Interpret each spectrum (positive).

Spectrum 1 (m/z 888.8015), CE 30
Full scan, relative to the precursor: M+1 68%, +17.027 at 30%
strong (>30%): 589.523 603.536
medium (5-30%): 121.881 135.117 [C10H15+] 177.834 249.106 307.173 376.450 575.503 [C37H67O4+] 676.540
Call: triacylglycerol; TG 53:3; C56H102O6; [M+NH4]+. RT = 22.1 min

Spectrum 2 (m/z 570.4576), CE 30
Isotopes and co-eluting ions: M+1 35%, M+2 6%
strong (>30%): 89.060 [C4H9O2+] 133.086 [C6H13O3+] 177.112 [C8H17O4+]
medium (5-30%): 87.044 [C4H7O2+] 122.887 287.178 309.928 327.200 [C14H31O8+] 371.226 431.266
Call: Likely formula C29H60O9 ([M+NH4]+, ion C29H64NO9+). Class: Organooxygen compounds. Confidence 0.95. RT = 22.1 min.
Chance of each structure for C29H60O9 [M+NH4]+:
  CCCCCCCCCCCC(C)OCCOCCOCCOCCOCCOCCOCCOCCO: 0.26
  CCCCCCCCCCCCCOCCOCCOCCOCCOCCOCCOCCOCCO: 0.14
  CCCCCCCCCCC(CC)OCCOCCOCCOCCOCCOCCOCCOCCO (in silico): 0.04
  CCCCCCC(CCCCCC)OCCOCCOCCOCCOCCOCCOCCOCCO (in silico): 0.03
  none of these: 0.53

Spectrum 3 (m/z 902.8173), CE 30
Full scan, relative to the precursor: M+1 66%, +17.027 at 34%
strong (>30%): 265.257 448.069 589.522 603.535 [C39H71O4+] 617.553
medium (5-30%): 135.116 [C10H15+]
Call: Level 3: TG 54:3 | C57H104O6 | [M+NH4]+. RT = 22.1 min

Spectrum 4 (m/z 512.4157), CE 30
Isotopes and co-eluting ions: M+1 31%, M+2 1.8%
strong (>30%): 89.060 [C4H9O2+] 133.086 [C6H13O3+] 327.201 [C14H31O8+]
medium (5-30%): 88.112 177.112 [C8H17O4+] 239.149 [C10H23O6+] 256.263 [C16H34NO+] 283.175 [C12H27O7+] 283.263
weak (<5%): 102.127
Call: Likely formula C26H54O8 ([M+NH4]+, ion C26H58NO8+). Class: Organooxygen compounds. Confidence 0.94. RT = 22.2 min.
Chance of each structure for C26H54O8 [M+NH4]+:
  Dodecylheptaglycol, CCCCCCCCCCCCOCCOCCOCCOCCOCCOCCOCCO: 0.30
  CCCCCCCCCCC(C)OCCOCCOCCOCCOCCOCCOCCO (in silico): 0.05
  none of these: 0.65

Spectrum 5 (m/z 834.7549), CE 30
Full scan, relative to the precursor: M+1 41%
strong (>30%): 382.997 549.490 575.501 [C37H67O4+]
medium (5-30%): 211.936 260.907 274.887 340.057
Call: triacylglycerol; TG 49:2; C52H96O6; [M+NH4]+. RT = 22.1 min

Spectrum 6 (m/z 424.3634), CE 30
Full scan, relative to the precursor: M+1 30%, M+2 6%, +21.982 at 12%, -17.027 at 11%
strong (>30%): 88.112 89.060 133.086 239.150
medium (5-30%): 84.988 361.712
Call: The ion is C22H50NO6+. Confidence 0.98. RT = 22.1 min

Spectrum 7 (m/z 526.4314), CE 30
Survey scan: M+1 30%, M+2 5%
strong (>30%): 89.060 133.086 327.200 [C14H31O8+]
medium (5-30%): 58.071 114.082 177.112 177.203 452.905
Call: Likely formula C27H56O8 ([M+NH4]+, ion C27H60NO8+). Class: Organooxygen compounds. Confidence 0.98. RT = 22.1 min.
Chance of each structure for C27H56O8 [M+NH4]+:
  CCCCCCCCCCCCCOCCOCCOCCOCCOCCOCCOCCO: 0.19
  CCCCCCCCCCCC(C)OCCOCCOCCOCCOCCOCCOCCO (in silico): 0.10
  none of these: 0.71

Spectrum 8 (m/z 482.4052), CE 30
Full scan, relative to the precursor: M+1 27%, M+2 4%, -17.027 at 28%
strong (>30%): 89.059 133.086 283.174 [C12H27O7+]
medium (5-30%): 177.112 214.156 249.763 431.752 447.302
Call: Likely formula C25H52O7 ([M+NH4]+, ion C25H56NO7+). Class: Organooxygen compounds. Confidence 0.92. RT = 22.1 min.
Chance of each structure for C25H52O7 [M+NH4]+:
  CCCCCCCCCCCCCOCCOCCOCCOCCOCCOCCO: 0.28
  CCCCCCCCCCCC(C)OCCOCCOCCOCCOCCOCCO (in silico): 0.06
  none of these: 0.66

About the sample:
Species: Caenorhabditis elegans
Acquired on: Thermo Orbitrap ID-X Tribrid
Method: positive mode lipidomics, C18
Time: day 1 adult
Medium: NGM plates with OP50, 51 mM NaCl
Genotype: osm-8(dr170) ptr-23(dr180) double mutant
Material: whole worms (day 1 adults)
Sample metadata: sample source: C.Elegans tissue
Project: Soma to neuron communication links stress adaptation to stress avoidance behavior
